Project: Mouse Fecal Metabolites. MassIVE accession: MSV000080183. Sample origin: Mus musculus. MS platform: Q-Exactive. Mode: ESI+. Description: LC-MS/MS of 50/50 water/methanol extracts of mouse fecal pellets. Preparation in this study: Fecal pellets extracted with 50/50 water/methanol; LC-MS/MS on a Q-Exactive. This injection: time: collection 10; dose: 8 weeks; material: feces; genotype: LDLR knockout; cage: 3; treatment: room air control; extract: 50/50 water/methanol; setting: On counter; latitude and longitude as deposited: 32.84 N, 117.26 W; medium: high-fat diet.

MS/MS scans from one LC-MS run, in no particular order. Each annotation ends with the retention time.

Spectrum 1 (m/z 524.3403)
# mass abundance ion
507.3430 24
506.3285 56
381.3216 24
215.1792 28 C16H23+
201.1645 35 C15H21+
184.0732 62
175.1506 24 C10H23S+
161.1346 22
159.1190 25
149.1344 25
147.1186 25
135.1172 32 C10H15+
133.1030 20
126.0221 100 C2H8NO3S+
121.1012 33 C9H13+
119.0857 27 C9H11+
110.0725 24
109.1013 28 C8H13+
107.0867 32
104.1081 44
95.0864 30 C7H11+
81.0700 40 C6H9+
Annotation: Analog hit: (((7b)-7-hydroxy-24-oxocholan-24-yl)amino)ethanesulfonic acid | CC(CCC(=O)NCCS(=O)(=O)O)C1CCC2C3C(O)CC4CCCCC4(C)C3CCC12C | [M+H-H2O]+ | delta +58.0419 | +C3H6O. Ion formula C29H50NO5S+. The link is tentative. Observed at 4.9 min.

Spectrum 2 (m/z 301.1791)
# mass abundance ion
301.1834 35 C19H25O3+ precursor
284.1720 30
283.1688 100 C19H23O2+ loss of H2O
256.2138 18
255.2102 70
229.1221 43 C15H17O2+ loss of C4H8O
201.1280 25 C14H17O+
199.1484 25 C15H19+
193.1225 26 C12H17O2+
183.1174 23 C14H15+
180.1019 79
175.1118 24 C12H15O+
173.1326 19 C13H17+
159.1167 19 C12H15+
147.1169 54 C11H15+
143.0857 77 C11H11+
133.1013 29 C10H13+
123.1172 21 C9H15+
121.1013 23 C9H13+
109.1012 21 C8H13+
95.0855 18 C7H11+
59.0496 56 C3H7O+
Annotation: Ion formula C19H25O3+; adduct and structure open. Estimated probability 0.91. Observed at 4.2 min.

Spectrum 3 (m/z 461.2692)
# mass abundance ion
398.2358 66 C21H36NO4S+ loss of CH5NO2
337.2532 34 C16H37N2O3S+
319.2479 16 C17H35O5+
301.2208 16 C17H33O2S+
241.1990 15 C15H29S+
213.1637 18 C16H21+
208.0648 23 C7H14NO4S+
199.1488 25 C15H19+
185.1354 18 C11H21S+
159.1167 31 C12H15+
149.1346 19
147.1187 16
145.1014 18 C11H13+
135.1186 18
126.0222 100 C2H8NO3S+
121.1015 33 C9H13+
119.0858 17 C9H11+
109.1012 29 C8H13+
107.0869 21
105.0711 15
95.0856 23 C7H11+
81.0703 20 C6H9+
Annotation: Ion formula C22H41N2O6S+; adduct and structure open. This ion alone may not settle the call. Estimated probability 0.92. Observed at 3.9 min.

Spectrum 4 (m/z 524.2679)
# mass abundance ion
524.2687 100 C27H42NO7S+ precursor
507.2589 18
506.2568 60 C27H40NO6S+ loss of H2O
489.2480 14
488.2467 40 C27H38NO5S+ loss of 2 H2O
470.2382 13 C27H36NO4S+ loss of 3 H2O
444.2578 10 C26H38NO3S+ loss of CH4O4
442.2425 12 C26H36NO3S+ loss of CH6O4
212.0735 12 C10H14NO2S+
211.0695 23
166.0709 10 C5H12NO5+
164.0526 13 C9H10NS+
159.1166 9 C12H15+
145.1013 10 C11H13+
135.1171 9 C10H15+
133.1015 9 C10H13+
126.0223 13 C2H8NO3S+
121.1013 10 C9H13+
118.0864 11 C5H12NO2+
107.0856 10 C8H11+
95.0855 13 C7H11+
81.0700 12 C6H9+
Annotation: Ion formula C27H42NO7S+; adduct and structure open. Estimated probability 0.96. Observed at 4.0 min.

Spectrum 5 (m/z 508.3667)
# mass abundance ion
490.3533 5 C29H48NO5+ loss of H2O
473.3463 14
472.3425 33 C29H46NO4+ loss of 2 H2O
455.3360 11
454.3321 33 C29H44NO3+ loss of 3 H2O
338.2559 5
337.2518 12
319.2421 8
227.1434 7 C16H19O+
213.1638 7 C16H21+
209.1361 6
200.1285 14 C10H18NO3+
199.1515 6
184.0737 10
159.1165 8 C12H15+
147.1171 6 C11H15+
118.0863 35 C5H12NO2+
107.0868 6
104.1071 8 C5H14NO+
101.0801 7
101.0598 9 C5H9O2+
100.0757 100 C5H10NO+
Annotation: Best ion formula, uncertain: C29H50NO6+. Estimated probability 0.69. Observed at 4.1 min.
Chance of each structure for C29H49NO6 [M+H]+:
  Val-gMCA, CC(C)C(NC(=O)CCC(C)C1CCC2C3C(O)C(O)C4CC(O)CCC4(C)C3CCC12C)C(=O)O (in silico) (0.08)
  Val-CA, CC(C)C(NC(=O)CCC(C)C1CCC2C3C(O)CC4CC(O)CCC4(C)C3CC(O)C12C)C(=O)O (0.07)
  none of these (0.85)

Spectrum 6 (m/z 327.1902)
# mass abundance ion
184.1335 10 C10H18NO2+
117.0743 6
116.0708 100 C5H10NO2+
72.0811 20 C4H10N+
70.0654 19 C4H8N+
57.0704 6 C4H9+
Annotation: Ion C16H27N2O5+, likely [M+H]+ of C16H26N2O5; structure open. Class: Carboxylic acids and derivatives. Estimated probability 0.98. Observed at 3.8 min.
Chance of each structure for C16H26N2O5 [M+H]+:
  CC(C)CC(=O)C(=O)NC(C(=O)N1CCCC1C(=O)O)C(C)C (in silico) (0.07)
  CCC(C)C(=O)C(=O)NC(C(=O)N1CCCC1C(=O)O)C(C)C (in silico) (0.05)
  none of these (0.88)

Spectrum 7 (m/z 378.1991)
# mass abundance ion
378.1999 100 C17H29N3NaO5+ precursor
282.1499 6
281.1468 41 C12H22N2NaO4+ loss of C5H7NO
261.1592 9
235.1419 9 C11H20N2NaO2+
234.1684 5
233.1649 28 C14H21N2O+
219.1513 4
213.1605 6
211.1122 5 C15H15O+
185.1651 17 C10H21N2O+
182.0791 12 C7H13NNaO3+
175.0754 5 C11H11O2+
149.0598 5 C9H9O2+
138.0530 12 C5H9NNaO2+
137.0462 12 C7H7NO2+•
126.0221 6
121.0843 6
120.0809 60 C8H10N+
86.0965 59 C5H12N+
72.0811 25 C4H10N+
70.0654 14 C4H8N+
Annotation: Ion C17H29N3NaO5+, likely [M+Na]+ of C17H29N3O5; structure open. Class: Carboxylic acids and derivatives. This ion alone may not settle the call. Estimated probability 0.92. Observed at 2.7 min.

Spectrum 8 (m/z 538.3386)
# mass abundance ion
502.3148 18 C29H44NO6+ loss of 2 H2O
485.3094 28
484.3063 71 C29H42NO5+ loss of 3 H2O
338.2552 19
337.2522 64
320.2458 11
319.2416 37
230.1023 14 C10H16NO5+
227.1435 22 C16H19O+
213.1638 15 C16H21+
211.1483 10 C16H19+
209.1327 28 C16H17+
199.1485 11 C15H19+
159.1171 14 C12H15+
148.0606 100 C5H10NO4+
130.0502 45 C5H8NO3+
126.0222 22
107.0857 10 C8H11+
102.0550 19 C4H8NO2+
95.0856 12 C7H11+
84.0445 14 C4H6NO+
81.0700 10
Annotation: [M+H]+ of Glu-CA (C29H47NO8); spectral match. CC(CCC(=O)NC(CCC(=O)O)C(=O)O)C1CCC2C3C(O)CC4CC(O)CCC4(C)C3CC(O)C12C Alternative with the same formula: Glu-aMCA (CC(CCC(=O)NC(CCC(=O)O)C(=O)O)C1CCC2C3C(O)C(O)C4CC(O)CCC4(C)C3CCC12C). Observed at 3.9 min.

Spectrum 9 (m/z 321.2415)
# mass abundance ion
304.2397 27
303.2308 90 C20H31O2+ loss of H2O
285.2208 25 C20H29O+ loss of 2 H2O
199.1485 30
193.1591 44 C13H21O+
189.1642 24
175.1483 59 C13H19+
153.1275 47 C10H17O+
147.1171 27 C11H15+
145.1014 24 C11H13+
135.1171 88 C10H15+
133.1030 32
121.1013 40 C9H13+
119.0856 42 C9H11+
109.1013 82 C8H13+
107.0856 100 C8H11+
105.0700 31 C8H9+
95.0855 47 C7H11+
95.0491 68
93.0699 46 C7H9+
81.0701 50 C6H9+
71.0494 46
Annotation: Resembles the [M+H]+ spectrum of FA 18:4 (m/z 277.2162); the precursor differs by +C2H4O. That gives C20H32O3 ([M+H]+). The link is tentative. Observed at 4.8 min.
